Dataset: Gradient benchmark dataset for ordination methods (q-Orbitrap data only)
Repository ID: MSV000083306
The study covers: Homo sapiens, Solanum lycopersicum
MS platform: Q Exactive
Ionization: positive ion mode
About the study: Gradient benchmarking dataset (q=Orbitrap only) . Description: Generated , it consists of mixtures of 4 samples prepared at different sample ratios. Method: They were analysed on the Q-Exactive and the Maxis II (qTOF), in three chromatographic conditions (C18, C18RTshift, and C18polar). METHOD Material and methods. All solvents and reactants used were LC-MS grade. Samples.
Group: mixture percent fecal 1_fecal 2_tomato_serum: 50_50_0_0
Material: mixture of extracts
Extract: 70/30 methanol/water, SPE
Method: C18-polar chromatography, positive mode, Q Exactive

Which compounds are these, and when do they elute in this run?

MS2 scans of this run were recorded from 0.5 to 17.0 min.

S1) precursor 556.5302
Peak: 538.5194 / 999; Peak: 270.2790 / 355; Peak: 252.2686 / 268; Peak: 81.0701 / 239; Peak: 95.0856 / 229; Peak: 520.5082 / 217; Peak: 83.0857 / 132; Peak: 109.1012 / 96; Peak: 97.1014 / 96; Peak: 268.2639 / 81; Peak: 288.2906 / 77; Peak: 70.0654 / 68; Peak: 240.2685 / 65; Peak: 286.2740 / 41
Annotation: C34H70NO4+; most likely C34H69NO4 as [M+H]+. No structure assigned. Likely class: Sphingolipids. Confidence 0.96. RT 15.19 min.
Peak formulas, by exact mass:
  538.5194 C34H68NO3+ (loss of H2O)
  520.5082 C34H66NO2+ (loss of 2 H2O)
  288.2906 C17H38NO2+
  286.2740 C17H36NO2+
  270.2790 C17H36NO+
  268.2639 C17H34NO+
  252.2686 C17H34N+
  240.2685 C16H34N+
  109.1012 C8H13+
  97.1014 C7H13+
  95.0856 C7H11+
  83.0857 C6H11+
  81.0701 C6H9+
  70.0654 C4H8N+

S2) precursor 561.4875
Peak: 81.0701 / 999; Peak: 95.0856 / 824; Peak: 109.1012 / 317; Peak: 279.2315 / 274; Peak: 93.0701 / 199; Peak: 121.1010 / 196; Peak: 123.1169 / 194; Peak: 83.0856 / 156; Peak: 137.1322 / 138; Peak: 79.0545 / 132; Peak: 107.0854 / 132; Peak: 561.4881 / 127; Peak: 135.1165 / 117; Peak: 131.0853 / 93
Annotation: Ion formula C36H65O4+; adduct and structure open. Likely class: Fatty Acyls. Confidence 1.00. RT 15.19 min.
Peak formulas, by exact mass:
  561.4881 C36H65O4+ (precursor)
  279.2315 C18H31O2+
  137.1322 C10H17+
  131.0853 C10H11+
  123.1169 C9H15+
  109.1012 C8H13+
  107.0854 C8H11+
  95.0856 C7H11+
  93.0701 C7H9+
  83.0856 C6H11+
  81.0701 C6H9+
  79.0545 C6H7+

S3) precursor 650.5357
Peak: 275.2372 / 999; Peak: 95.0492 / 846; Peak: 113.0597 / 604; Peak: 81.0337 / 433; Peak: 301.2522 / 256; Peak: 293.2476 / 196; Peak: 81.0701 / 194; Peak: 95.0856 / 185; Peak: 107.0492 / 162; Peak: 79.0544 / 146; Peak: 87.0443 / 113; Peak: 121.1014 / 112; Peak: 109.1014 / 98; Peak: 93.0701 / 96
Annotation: Formula C39H68O6 ([M+NH4]+), rings plus double bonds: 6. No structure assigned. RT 15.89 min.
Peak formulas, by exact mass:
  301.2522 C21H33O+
  293.2476 C19H33O2+
  275.2372 C19H31O+
  113.0597 C6H9O2+
  109.1014 C8H13+
  107.0492 C7H7O+
  95.0856 C7H11+
  95.0492 C6H7O+
  93.0701 C7H9+
  87.0443 C4H7O2+
  81.0701 C6H9+
  81.0337 C5H5O+
  79.0544 C6H7+

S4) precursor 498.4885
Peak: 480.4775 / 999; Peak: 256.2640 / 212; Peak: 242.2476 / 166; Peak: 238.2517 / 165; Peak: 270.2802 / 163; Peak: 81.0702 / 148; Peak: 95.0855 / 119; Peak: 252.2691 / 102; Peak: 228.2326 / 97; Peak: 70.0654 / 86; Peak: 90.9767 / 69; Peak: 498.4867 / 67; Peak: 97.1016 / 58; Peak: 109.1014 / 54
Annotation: C31H64NO3+; most likely C31H63NO3 as [M+H]+. No structure assigned. Likely class: Sphingolipids. Confidence 0.96. RT 15.05 min.
Peak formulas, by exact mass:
  498.4867 C31H64NO3+ (precursor)
  480.4775 C31H62NO2+ (loss of H2O)
  270.2802 C17H36NO+
  256.2640 C16H34NO+
  252.2691 C17H34N+
  242.2476 C15H32NO+
  228.2326 C14H30NO+
  109.1014 C8H13+
  97.1016 C7H13+
  95.0855 C7H11+
  81.0702 C6H9+
  70.0654 C4H8N+

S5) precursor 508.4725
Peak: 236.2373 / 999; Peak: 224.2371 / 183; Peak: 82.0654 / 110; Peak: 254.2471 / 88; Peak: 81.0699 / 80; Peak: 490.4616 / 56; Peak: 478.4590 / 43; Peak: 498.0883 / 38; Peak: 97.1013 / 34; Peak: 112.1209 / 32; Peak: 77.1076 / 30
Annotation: C32H62NO3+; most likely C32H61NO3 as [M+H]+. No structure assigned. Likely class: Sphingolipids. Confidence 0.99. RT 15.40 min.
Peak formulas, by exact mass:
  490.4616 C32H60NO2+ (loss of H2O)
  254.2471 C16H32NO+
  236.2373 C16H30N+
  224.2371 C15H30N+
  82.0654 C5H8N+
  81.0699 C6H9+

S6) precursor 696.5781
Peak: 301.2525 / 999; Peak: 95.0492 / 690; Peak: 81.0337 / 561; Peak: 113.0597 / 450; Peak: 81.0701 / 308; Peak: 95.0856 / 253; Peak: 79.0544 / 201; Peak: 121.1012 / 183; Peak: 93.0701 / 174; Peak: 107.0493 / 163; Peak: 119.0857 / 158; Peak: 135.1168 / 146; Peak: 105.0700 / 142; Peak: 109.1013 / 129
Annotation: Best ion formula, uncertain: C41H78NO7+. Confidence 0.65. RT 15.13 min.
Peak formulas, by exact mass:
  301.2525 C21H33O+
  119.0857 C9H11+
  113.0597 C6H9O2+
  109.1013 C8H13+
  107.0493 C7H7O+
  105.0700 C8H9+
  95.0856 C7H11+
  95.0492 C6H7O+
  93.0701 C7H9+
  81.0701 C6H9+
  81.0337 C5H5O+
  79.0544 C6H7+

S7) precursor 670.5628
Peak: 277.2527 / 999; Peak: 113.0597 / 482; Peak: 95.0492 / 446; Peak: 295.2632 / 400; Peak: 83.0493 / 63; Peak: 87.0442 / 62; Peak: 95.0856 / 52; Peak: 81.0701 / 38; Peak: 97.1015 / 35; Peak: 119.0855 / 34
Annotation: Best formula C39H75NO7 as [M+H]+; not identified further. RT 15.70 min.
Peak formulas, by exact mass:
  295.2632 C19H35O2+
  277.2527 C19H33O+
  113.0597 C6H9O2+
  95.0856 C7H11+
  95.0492 C6H7O+
  87.0442 C4H7O2+
  83.0493 C5H7O+

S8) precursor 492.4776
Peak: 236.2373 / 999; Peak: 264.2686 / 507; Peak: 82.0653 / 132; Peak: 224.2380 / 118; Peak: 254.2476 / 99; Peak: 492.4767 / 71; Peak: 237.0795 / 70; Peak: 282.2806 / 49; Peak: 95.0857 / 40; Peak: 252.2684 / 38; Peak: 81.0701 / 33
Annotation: ceramide; Cer 32:1;O2; C32H63NO3; [M+H-H2O]+. Only the total of carbons and double bonds is known. RT 15.38 min.
Peak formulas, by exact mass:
  492.4767 C32H62NO2+ (precursor)
  264.2686 C18H34N+
  254.2476 C16H32NO+
  236.2373 C16H30N+
  224.2380 C15H30N+
  82.0653 C5H8N+

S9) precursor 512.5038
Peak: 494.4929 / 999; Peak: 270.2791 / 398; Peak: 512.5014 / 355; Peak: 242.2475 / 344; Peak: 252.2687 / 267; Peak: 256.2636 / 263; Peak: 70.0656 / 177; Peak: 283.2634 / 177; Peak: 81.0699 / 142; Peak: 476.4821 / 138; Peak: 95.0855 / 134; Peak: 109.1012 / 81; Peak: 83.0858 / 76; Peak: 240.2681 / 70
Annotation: C32H66NO3+; most likely C32H65NO3 as [M+H]+. No structure assigned. Likely class: Sphingolipids. Confidence 0.97. RT 15.41 min.
Peak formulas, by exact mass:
  512.5014 C32H66NO3+ (precursor)
  494.4929 C32H64NO2+ (loss of H2O)
  476.4821 C32H62NO+ (loss of 2 H2O)
  283.2634 C18H35O2+
  270.2791 C17H36NO+
  256.2636 C16H34NO+
  252.2687 C17H34N+
  242.2475 C15H32NO+
  240.2681 C16H34N+
  109.1012 C8H13+
  95.0855 C7H11+
  83.0858 C6H11+
  81.0699 C6H9+
  70.0656 C4H8N+

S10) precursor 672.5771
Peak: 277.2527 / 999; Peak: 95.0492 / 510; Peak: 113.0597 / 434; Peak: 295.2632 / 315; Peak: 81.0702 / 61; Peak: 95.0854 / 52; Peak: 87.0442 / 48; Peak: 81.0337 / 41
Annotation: The ion is best explained as C39H78NO7+. RT 15.62 min.
Peak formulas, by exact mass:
  295.2632 C19H35O2+
  277.2527 C19H33O+
  113.0597 C6H9O2+
  95.0854 C7H11+
  95.0492 C6H7O+
  87.0442 C4H7O2+
  81.0702 C6H9+
  81.0337 C5H5O+

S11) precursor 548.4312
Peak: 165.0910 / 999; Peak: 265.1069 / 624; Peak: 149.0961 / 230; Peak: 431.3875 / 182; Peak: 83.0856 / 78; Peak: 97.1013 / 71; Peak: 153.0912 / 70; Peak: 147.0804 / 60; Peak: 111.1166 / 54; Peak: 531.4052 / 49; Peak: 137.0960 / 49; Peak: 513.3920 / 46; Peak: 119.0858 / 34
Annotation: [M+NH4]+ of C33H54O5: vitamin e succinate, Cc1c(C)c2c(c(C)c1OC(=O)CCC(=O)O)CCC(C)(CCCC(C)CCCC(C)CCCC(C)C)O2, or an isomer much like it. Likely class: Prenol lipids. Confidence 0.99. RT 15.37 min.
Peak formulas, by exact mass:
  531.4052 C33H55O5+ (loss of NH3)
  431.3875 C29H51O2+ (loss of C4H7NO3)
  265.1069 C14H17O5+
  165.0910 C10H13O2+
  153.0912 C9H13O2+
  149.0961 C10H13O+
  147.0804 C10H11O+
  137.0960 C9H13O+
  111.1166 C8H15+
  97.1013 C7H13+
  83.0856 C6H11+
Possible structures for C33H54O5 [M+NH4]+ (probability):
  vitamin e succinate, Cc1c(C)c2c(c(C)c1OC(=O)CCC(=O)O)CCC(C)(CCCC(C)CCCC(C)CCCC(C)C)O2 (0.36)
  Cc1c(C)c(OC(=O)CCC(=O)O)c(C)c2c1CCC(C)(CCCC(C)CCCC(C)CCCC(C)C)O2 (0.09)
  COC(=O)CC(=O)Oc1c(C)c(C)c2c(c1C)CCC(C)(CCCC(C)CCCC(C)CCCC(C)C)O2 (0.06)
  CC(=O)OCC(=O)Oc1c(C)c(C)c2c(c1C)CCC(C)(CCCC(C)CCCC(C)CCCC(C)C)O2 (0.06)
  C=CC(O)OC(=O)Oc1c(C)c(C)c2c(c1C)CCC(C)(CCCC(C)CCCC(C)CCCC(C)C)O2 (0.03)
  none of these (0.40)

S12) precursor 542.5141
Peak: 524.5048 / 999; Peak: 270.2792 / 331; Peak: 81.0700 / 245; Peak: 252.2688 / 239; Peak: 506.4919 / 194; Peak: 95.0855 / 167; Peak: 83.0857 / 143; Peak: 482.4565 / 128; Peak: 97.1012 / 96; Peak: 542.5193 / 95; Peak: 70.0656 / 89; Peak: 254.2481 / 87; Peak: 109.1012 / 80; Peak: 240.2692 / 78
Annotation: C33H68NO4+; most likely C33H67NO4 as [M+H]+. No structure assigned. Likely class: Sphingolipids. Confidence 0.97. RT 14.88 min.
Peak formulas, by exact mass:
  542.5193 C33H68NO4+ (precursor)
  524.5048 C33H66NO3+ (loss of H2O)
  506.4919 C33H64NO2+ (loss of 2 H2O)
  482.4565 C30H60NO3+ (loss of C3H8O)
  270.2792 C17H36NO+
  254.2481 C16H32NO+
  252.2688 C17H34N+
  240.2692 C16H34N+
  109.1012 C8H13+
  97.1012 C7H13+
  95.0855 C7H11+
  83.0857 C6H11+
  81.0700 C6H9+
  70.0656 C4H8N+

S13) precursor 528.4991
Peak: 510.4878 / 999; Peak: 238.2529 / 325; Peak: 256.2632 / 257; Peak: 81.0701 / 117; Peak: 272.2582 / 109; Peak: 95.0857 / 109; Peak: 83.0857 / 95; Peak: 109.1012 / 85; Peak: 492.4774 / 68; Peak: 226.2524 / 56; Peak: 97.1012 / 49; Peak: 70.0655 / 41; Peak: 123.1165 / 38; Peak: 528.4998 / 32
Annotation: C32H66NO4+; most likely C32H65NO4 as [M+H]+. No structure assigned. Likely class: Sphingolipids. Confidence 0.97. RT 14.85 min.
Peak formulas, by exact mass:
  528.4998 C32H66NO4+ (precursor)
  510.4878 C32H64NO3+ (loss of H2O)
  492.4774 C32H62NO2+ (loss of 2 H2O)
  272.2582 C16H34NO2+
  256.2632 C16H34NO+
  238.2529 C16H32N+
  226.2524 C15H32N+
  109.1012 C8H13+
  97.1012 C7H13+
  95.0857 C7H11+
  83.0857 C6H11+
  81.0701 C6H9+
  70.0655 C4H8N+

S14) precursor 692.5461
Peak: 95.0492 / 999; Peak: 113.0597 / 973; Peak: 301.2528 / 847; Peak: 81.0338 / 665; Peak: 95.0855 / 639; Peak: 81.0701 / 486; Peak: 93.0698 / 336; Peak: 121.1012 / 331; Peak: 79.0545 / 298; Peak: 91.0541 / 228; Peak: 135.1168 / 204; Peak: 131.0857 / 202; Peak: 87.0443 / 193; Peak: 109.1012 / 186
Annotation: Best formula C41H73NO7 as [M+H]+; not identified further. RT 15.05 min.
Peak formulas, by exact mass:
  301.2528 C21H33O+
  131.0857 C10H11+
  113.0597 C6H9O2+
  109.1012 C8H13+
  95.0855 C7H11+
  95.0492 C6H7O+
  93.0698 C7H9+
  91.0541 C7H7+
  87.0443 C4H7O2+
  81.0701 C6H9+
  81.0338 C5H5O+
  79.0545 C6H7+
